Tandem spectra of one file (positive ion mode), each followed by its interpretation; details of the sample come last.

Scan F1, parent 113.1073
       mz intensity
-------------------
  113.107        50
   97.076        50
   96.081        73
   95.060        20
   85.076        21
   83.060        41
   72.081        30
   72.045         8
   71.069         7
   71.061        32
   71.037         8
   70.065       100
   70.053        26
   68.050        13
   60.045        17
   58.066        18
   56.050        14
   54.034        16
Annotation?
Ion formula C6H13N2+; adduct and structure open. Eluted at 7.6 min.
Peak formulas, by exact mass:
  54.034 C3H4N+ loss of C3H9N
  56.050 C3H6N+ loss of C3H7N
  58.066 C3H8N+ loss of C3H5N
  68.050 C4H6N+ loss of C2H7N
  70.065 C4H8N+ loss of C2H5N
  71.061 C3H7N2+ loss of C3H6
  72.081 C4H10N+ loss of C2H3N
  83.060 C4H7N2+ loss of C2H6
  85.076 C4H9N2+ loss of C2H4
  96.081 C6H10N+ loss of NH3
  97.076 C5H9N2+ loss of CH4
  113.107 precursor

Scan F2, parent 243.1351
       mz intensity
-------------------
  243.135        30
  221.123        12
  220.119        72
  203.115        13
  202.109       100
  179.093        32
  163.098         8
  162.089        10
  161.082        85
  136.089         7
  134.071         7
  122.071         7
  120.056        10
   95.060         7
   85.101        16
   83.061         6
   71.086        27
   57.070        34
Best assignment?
Ion formula C12H15N6+; adduct and structure open. This ion alone may not settle the call. Eluted at 7.7 min.
Peak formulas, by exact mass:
  57.070 C4H9+
  71.086 C5H11+
  83.061 C4H7N2+
  95.060 C5H7N2+
  120.056 C6H6N3+
  122.071 C6H8N3+
  134.071 C7H8N3+
  161.082 C8H9N4+ loss of C4H6N2
  163.098 C8H11N4+ loss of C4H4N2
  202.109 C10H12N5+ loss of C2H3N
  243.135 precursor

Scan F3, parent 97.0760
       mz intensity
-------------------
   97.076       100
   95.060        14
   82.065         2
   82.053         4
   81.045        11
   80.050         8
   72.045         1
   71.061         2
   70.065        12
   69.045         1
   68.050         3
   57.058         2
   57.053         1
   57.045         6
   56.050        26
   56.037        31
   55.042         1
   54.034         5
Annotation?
Ion formula C5H9N2+; adduct and structure open. Eluted at 7.7 min.
Peak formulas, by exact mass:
  54.034 C3H4N+ loss of C2H5N
  56.050 C3H6N+ loss of C2H3N
  57.045 C2H5N2+ loss of C3H4
  68.050 C4H6N+ loss of CH3N
  69.045 C3H5N2+ loss of C2H4
  70.065 C4H8N+ loss of HCN
  71.061 C3H7N2+ loss of C2H2
  80.050 C5H6N+ loss of NH3
  81.045 C4H5N2+ loss of CH4
  97.076 precursor

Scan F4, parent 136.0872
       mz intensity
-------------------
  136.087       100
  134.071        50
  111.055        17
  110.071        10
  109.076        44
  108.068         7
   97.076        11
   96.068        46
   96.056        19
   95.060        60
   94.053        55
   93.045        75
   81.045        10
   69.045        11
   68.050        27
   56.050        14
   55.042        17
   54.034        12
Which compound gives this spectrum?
Ion formula C7H10N3+; adduct and structure open. Eluted at 7.4 min.
Peak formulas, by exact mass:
  54.034 C3H4N+ loss of C4H6N2
  56.050 C3H6N+ loss of C4H4N2
  68.050 C4H6N+ loss of C3H4N2
  69.045 C3H5N2+ loss of C4H5N
  81.045 C4H5N2+ loss of C3H5N
  93.045 C5H5N2+ loss of C2H5N
  94.053 C5H6N2+•
  95.060 C5H7N2+ loss of C2H3N
  96.056 C4H6N3+ loss of C3H4
  97.076 C5H9N2+ loss of C2HN
  109.076 C6H9N2+ loss of HCN
  110.071 C5H8N3+ loss of C2H2
  136.087 precursor

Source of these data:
Organism: Mus musculus
MS platform: Q Exactive
Time: age 15.5 weeks
Medium: high-fat diet
Method: RPLC positive mode Q Exactive
Material: feces
Genotype: Ldlr knockout
Health: healthy
Treatment: air (control)
Study: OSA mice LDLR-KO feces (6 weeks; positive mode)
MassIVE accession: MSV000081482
